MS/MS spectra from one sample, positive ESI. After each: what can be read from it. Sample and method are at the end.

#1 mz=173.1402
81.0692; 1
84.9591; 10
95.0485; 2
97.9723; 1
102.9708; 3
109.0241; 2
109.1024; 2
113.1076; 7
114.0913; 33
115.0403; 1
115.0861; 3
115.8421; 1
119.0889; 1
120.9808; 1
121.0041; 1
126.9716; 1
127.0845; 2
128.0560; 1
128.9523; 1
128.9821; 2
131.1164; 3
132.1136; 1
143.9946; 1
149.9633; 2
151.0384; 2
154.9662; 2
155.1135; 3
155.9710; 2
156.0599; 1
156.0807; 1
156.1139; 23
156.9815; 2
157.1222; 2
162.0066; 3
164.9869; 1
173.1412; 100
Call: Likely formula C7H16N4O ([M+H]+, ion C7H17N4O+). Estimated probability 0.97. Eluted at 31 s.
Ranked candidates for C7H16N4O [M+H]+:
  20% Acetylagmatine, CC(=O)NCCCCNC(=N)N
  80% none of these
Peak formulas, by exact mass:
  113.1076 C6H13N2+ (CH4N2O lost)
  114.0913 C6H12NO+ (CH5N3 lost)
  156.1139 C7H14N3O+ (NH3 lost)
  173.1412 C7H17N4O+ precursor

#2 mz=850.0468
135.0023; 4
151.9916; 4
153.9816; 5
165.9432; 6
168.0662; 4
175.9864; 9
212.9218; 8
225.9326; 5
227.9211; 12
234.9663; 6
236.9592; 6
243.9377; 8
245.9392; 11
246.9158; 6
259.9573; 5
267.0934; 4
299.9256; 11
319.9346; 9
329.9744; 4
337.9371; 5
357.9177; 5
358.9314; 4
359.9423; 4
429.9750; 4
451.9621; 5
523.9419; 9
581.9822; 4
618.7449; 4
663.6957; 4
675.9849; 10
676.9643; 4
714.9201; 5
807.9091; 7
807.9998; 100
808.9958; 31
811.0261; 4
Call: No confident match or formula. Eluted at 52 s.

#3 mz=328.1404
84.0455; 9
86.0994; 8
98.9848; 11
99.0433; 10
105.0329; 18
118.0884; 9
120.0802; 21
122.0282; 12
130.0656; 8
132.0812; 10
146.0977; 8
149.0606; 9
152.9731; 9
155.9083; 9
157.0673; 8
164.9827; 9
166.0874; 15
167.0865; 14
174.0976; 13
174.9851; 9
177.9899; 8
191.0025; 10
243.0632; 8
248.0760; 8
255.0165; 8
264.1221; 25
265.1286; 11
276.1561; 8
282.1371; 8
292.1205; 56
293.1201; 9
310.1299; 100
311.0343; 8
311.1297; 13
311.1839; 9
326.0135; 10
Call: Composition C15H22NO7+; not identified further. Estimated probability 0.99. Eluted at 84 s.
Peak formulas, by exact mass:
  84.0455 C4H6NO+
  130.0656 C9H8N+
  132.0812 C9H10N+
  146.0977 C10H12N+
  149.0606 C9H9O2+
  166.0874 C9H12NO2+
  167.0865 C13H11+
  292.1205 C15H18NO5+ (2 H2O lost)
  310.1299 C15H20NO6+ (H2O lost)

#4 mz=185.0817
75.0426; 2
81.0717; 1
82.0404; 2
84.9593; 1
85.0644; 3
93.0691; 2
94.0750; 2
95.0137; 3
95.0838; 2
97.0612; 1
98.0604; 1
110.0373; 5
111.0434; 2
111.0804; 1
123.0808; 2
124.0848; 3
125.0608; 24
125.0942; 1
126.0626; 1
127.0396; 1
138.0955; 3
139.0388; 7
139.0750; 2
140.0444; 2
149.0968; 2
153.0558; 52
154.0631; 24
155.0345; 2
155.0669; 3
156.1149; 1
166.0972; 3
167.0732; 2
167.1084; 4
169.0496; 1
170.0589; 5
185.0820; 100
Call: C9H12O4, [M+H]+: 3,4,5-Trimethoxyphenol or an isomer (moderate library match). COc1cc(O)cc(OC)c1OC. Class: Phenols. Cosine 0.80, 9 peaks. Eluted at 163 s.
Peak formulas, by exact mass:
  125.0608 C7H9O2+ (C2H4O2 lost)
  127.0396 C6H7O3+ (C3H6O lost)
  139.0388 C7H7O3+ (C2H6O lost)
  153.0558 C8H9O3+ (CH4O lost)
  154.0631 C8H10O3+•
  155.0345 C7H7O4+ (C2H6 lost)
  185.0820 C9H13O4+ precursor

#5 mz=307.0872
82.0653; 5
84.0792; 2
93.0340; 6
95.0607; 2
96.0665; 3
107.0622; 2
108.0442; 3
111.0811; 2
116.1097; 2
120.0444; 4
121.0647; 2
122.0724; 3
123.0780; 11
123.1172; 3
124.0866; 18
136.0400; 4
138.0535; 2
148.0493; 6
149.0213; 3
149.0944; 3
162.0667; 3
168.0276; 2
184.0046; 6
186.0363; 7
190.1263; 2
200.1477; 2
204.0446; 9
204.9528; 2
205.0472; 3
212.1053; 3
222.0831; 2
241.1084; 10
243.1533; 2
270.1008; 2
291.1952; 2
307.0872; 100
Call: Likely formula C13H14N4O3S ([M+H]+, ion C13H15N4O3S+). Class: Benzene and substituted derivatives. Estimated probability 0.97. Eluted at 169 s.
Ranked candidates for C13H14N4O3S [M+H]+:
  15% Cc1cc(C)nc(NS(=O)(=O)c2ccc(NC=O)cc2)n1
  12% formylsulfamethin, Cc1cc(NS(=O)(=O)c2ccc(NC=O)cc2)nc(C)n1
  5% C=Nc1ccc(S(=O)(=O)Nc2nc(C)cc(C)n2)cc1O (in silico)
  3% 4-[(4,6-dimethylpyrimidin-2-yl)sulfamoyl]benzamide, Cc1cc(C)nc(NS(=O)(=O)c2ccc(C(N)=O)cc2)n1
  65% none of these
Peak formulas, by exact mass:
  82.0653 C5H8N+
  93.0340 C6H5O+
  95.0607 C5H7N2+
  108.0442 C6H6NO+
  111.0811 C7H11O+
  120.0444 C7H6NO+
  121.0647 C8H9O+
  122.0724 C6H8N3+
  124.0866 C6H10N3+
  136.0400 C7H6NO2+
  149.0944 C8H11N3+•
  162.0667 C8H8N3O+
  168.0276 C5H4N4O3+•
  186.0363 C8H10O3S+•
  204.0446 C6H10N3O3S+
  241.1084 C13H13N4O+ (H2O2S lost)
  307.0872 C13H15N4O3S+ precursor

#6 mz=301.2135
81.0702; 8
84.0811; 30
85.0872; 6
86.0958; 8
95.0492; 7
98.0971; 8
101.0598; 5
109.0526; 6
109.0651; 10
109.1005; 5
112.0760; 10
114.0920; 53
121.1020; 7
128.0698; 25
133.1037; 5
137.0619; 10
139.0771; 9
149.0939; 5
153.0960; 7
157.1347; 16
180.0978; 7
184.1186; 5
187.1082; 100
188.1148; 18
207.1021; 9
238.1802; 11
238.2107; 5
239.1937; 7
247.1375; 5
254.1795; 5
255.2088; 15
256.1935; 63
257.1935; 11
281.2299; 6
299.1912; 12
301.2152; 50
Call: Composition C15H29N2O4+; not identified further. Class: Carboxylic acids and derivatives. Estimated probability 0.98. Eluted at 170 s.
Peak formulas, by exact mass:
  81.0702 C6H9+
  84.0811 C5H10N+
  86.0958 C5H12N+
  95.0492 C6H7O+
  98.0971 C6H12N+
  101.0598 C5H9O2+
  109.0651 C7H9O+
  112.0760 C6H10NO+
  114.0920 C6H12NO+
  121.1020 C9H13+
  157.1347 C8H17N2O+
  187.1082 C8H15N2O3+
  238.1802 C14H24NO2+ (CH5NO2 lost)
  255.2088 C14H27N2O2+ (CH2O2 lost)
  301.2152 C15H29N2O4+ precursor

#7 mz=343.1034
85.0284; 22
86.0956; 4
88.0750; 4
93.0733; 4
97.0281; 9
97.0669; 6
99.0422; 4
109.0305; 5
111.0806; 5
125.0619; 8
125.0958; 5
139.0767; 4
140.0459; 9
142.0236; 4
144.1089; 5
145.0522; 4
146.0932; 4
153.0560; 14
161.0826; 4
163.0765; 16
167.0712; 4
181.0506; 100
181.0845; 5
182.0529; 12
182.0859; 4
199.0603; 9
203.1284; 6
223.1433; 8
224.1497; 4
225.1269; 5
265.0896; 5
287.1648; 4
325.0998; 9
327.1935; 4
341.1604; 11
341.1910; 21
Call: Composition C15H19O9+; not identified further. Estimated probability 0.92. Eluted at 174 s.
Peak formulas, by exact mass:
  85.0284 C4H5O2+
  97.0281 C5H5O2+
  111.0806 C7H11O+
  125.0958 C8H13O+
  139.0767 C8H11O2+
  153.0560 C8H9O3+
  163.0765 C10H11O2+
  167.0712 C9H11O3+
  181.0506 C9H9O4+
  199.0603 C9H11O5+

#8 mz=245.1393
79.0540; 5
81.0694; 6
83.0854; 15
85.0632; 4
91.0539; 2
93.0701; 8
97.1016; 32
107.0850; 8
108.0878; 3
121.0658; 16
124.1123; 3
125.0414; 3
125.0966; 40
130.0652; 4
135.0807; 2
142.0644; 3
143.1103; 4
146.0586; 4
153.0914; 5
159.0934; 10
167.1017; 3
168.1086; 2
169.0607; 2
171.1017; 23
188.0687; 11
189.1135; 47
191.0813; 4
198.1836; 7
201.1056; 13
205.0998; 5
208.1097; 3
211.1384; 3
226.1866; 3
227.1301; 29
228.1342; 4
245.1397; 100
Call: Composition C12H21O5+; not identified further. Estimated probability 0.99. Eluted at 176 s.
Peak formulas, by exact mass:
  79.0540 C6H7+
  81.0694 C6H9+
  83.0854 C6H11+
  91.0539 C7H7+
  93.0701 C7H9+
  97.1016 C7H13+
  107.0850 C8H11+
  121.0658 C8H9O+
  125.0966 C8H13O+
  135.0807 C9H11O+
  153.0914 C9H13O2+ (C3H8O3 lost)
  171.1017 C9H15O3+ (C3H6O2 lost)
  189.1135 C9H17O4+ (C3H4O lost)
  245.1397 C12H21O5+ precursor

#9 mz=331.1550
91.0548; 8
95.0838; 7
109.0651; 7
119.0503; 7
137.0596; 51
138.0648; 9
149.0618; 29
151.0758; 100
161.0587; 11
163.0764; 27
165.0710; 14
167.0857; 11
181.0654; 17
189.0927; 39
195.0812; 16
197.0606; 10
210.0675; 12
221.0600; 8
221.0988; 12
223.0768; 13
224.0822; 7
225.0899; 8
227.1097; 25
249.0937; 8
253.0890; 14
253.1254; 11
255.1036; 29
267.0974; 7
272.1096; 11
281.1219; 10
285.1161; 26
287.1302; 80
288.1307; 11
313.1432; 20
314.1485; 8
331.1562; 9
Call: Composition C19H23O5+; not identified further. Estimated probability 1.00. Eluted at 186 s.
Peak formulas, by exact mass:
  91.0548 C7H7+
  109.0651 C7H9O+
  119.0503 C8H7O+
  137.0596 C8H9O2+
  151.0758 C9H11O2+
  163.0764 C10H11O2+
  165.0710 C13H9+
  167.0857 C13H11+
  181.0654 C13H9O+
  189.0927 C12H13O2+
  195.0812 C14H11O+
  197.0606 C13H9O2+
  210.0675 C14H10O2+•
  255.1036 C16H15O3+ (C3H8O2 lost)
  287.1302 C17H19O4+ (C2H4O lost)
  313.1432 C19H21O4+ (H2O lost)
  331.1562 C19H23O5+ precursor

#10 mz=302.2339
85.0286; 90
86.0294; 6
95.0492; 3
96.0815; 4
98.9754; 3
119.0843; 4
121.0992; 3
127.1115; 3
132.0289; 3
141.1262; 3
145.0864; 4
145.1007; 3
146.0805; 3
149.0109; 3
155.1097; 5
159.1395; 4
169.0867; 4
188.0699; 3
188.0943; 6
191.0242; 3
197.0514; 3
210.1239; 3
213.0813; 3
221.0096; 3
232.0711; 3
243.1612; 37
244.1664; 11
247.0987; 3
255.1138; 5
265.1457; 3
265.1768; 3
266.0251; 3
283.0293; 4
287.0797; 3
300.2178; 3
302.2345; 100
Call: Composition C16H32NO4+; not identified further. Class: Fatty Acyls. Estimated probability 0.96. Eluted at 196 s.
Peak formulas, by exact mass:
  85.0286 C4H5O2+
  96.0815 C6H10N+
  243.1612 C13H23O4+ (C3H9N lost)
  302.2345 C16H32NO4+ precursor

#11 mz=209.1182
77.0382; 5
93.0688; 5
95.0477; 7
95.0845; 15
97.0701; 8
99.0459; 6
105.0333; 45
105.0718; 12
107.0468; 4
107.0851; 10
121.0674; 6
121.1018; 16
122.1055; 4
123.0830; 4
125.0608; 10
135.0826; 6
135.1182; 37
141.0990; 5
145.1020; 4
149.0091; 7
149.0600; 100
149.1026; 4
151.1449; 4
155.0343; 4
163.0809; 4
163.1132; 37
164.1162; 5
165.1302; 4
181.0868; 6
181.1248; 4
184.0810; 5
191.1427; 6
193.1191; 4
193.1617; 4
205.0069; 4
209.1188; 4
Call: Composition C12H17O3+; not identified further. May be an in-source fragment. Estimated probability 1.00. Eluted at 197 s.
Peak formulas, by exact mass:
  77.0382 C6H5+
  105.0333 C7H5O+
  107.0851 C8H11+
  121.1018 C9H13+ (C3H4O3 lost)
  125.0608 C7H9O2+ (C5H8O lost)
  135.1182 C10H15+ (C2H2O3 lost)
  145.1020 C11H13+ (CH2O2 + H2O lost)
  149.0600 C9H9O2+ (C3H8O lost)
  163.1132 C11H15O+ (CH2O2 lost)
  181.0868 C10H13O3+ (C2H4 lost)
  209.1188 C12H17O3+ precursor

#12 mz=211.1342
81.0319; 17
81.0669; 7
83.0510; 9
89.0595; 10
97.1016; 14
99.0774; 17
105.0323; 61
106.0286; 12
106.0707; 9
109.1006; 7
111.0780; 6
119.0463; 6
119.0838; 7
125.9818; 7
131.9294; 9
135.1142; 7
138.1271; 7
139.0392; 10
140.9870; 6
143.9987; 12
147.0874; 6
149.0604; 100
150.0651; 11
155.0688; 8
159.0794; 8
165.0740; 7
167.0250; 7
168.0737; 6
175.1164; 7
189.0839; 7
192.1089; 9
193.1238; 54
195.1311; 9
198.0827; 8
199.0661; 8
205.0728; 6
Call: Composition C12H19O3+; not identified further. Estimated probability 0.96. Eluted at 226 s.
Peak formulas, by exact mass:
  97.1016 C7H13+
  139.0392 C7H7O3+ (C5H12 lost)
  149.0604 C9H9O2+ (C3H10O lost)
  193.1238 C12H17O2+ (H2O lost)

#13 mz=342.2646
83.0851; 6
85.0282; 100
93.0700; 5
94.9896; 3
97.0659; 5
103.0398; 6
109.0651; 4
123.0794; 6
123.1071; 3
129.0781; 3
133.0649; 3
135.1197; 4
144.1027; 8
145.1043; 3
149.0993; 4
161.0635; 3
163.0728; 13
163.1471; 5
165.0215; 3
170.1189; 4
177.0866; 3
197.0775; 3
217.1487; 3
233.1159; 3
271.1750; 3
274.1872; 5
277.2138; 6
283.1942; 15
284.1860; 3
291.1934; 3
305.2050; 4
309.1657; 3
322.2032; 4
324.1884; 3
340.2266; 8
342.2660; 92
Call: Composition C19H36NO4+; not identified further. Class: Fatty Acyls. Estimated probability 0.96. Eluted at 233 s.
Peak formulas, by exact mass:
  83.0851 C6H11+
  85.0282 C4H5O2+
  93.0700 C7H9+
  97.0659 C6H9O+
  103.0398 C4H7O3+
  109.0651 C7H9O+
  144.1027 C7H14NO2+
  342.2660 C19H36NO4+ precursor

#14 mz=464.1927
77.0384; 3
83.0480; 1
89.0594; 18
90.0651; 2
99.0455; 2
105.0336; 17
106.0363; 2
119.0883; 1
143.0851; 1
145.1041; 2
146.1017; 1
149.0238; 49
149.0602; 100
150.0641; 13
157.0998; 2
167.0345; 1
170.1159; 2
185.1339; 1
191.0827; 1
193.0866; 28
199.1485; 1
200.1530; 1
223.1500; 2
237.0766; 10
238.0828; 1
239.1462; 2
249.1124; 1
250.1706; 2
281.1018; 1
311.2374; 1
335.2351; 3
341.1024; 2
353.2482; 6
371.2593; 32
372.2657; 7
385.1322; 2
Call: Likely formula C23H26O9 ([M+NH4]+, ion C23H30NO9+). Class: Benzene and substituted derivatives. Estimated probability 0.96. Eluted at 235 s.
Ranked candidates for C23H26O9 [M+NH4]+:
  23% O=C(OCCOCCOC(=O)c1ccccc1C(=O)OCCOCCO)c1ccccc1 (in silico)
  77% none of these
Peak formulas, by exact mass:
  89.0594 C4H9O2+
  105.0336 C7H5O+
  149.0238 C8H5O3+
  149.0602 C9H9O2+
  193.0866 C11H13O3+
  237.0766 C12H13O5+

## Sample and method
Sample origin: Homo sapiens
MS platform: maXis
Study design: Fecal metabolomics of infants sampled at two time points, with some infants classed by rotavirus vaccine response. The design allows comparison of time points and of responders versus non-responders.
Clinical group: rotavirus vaccine responder
Extract: ethanol extraction
Recent antibiotic use: Never
Material: stool
Project: CMI - UVA Fecal Metabolomics 10.11.2018
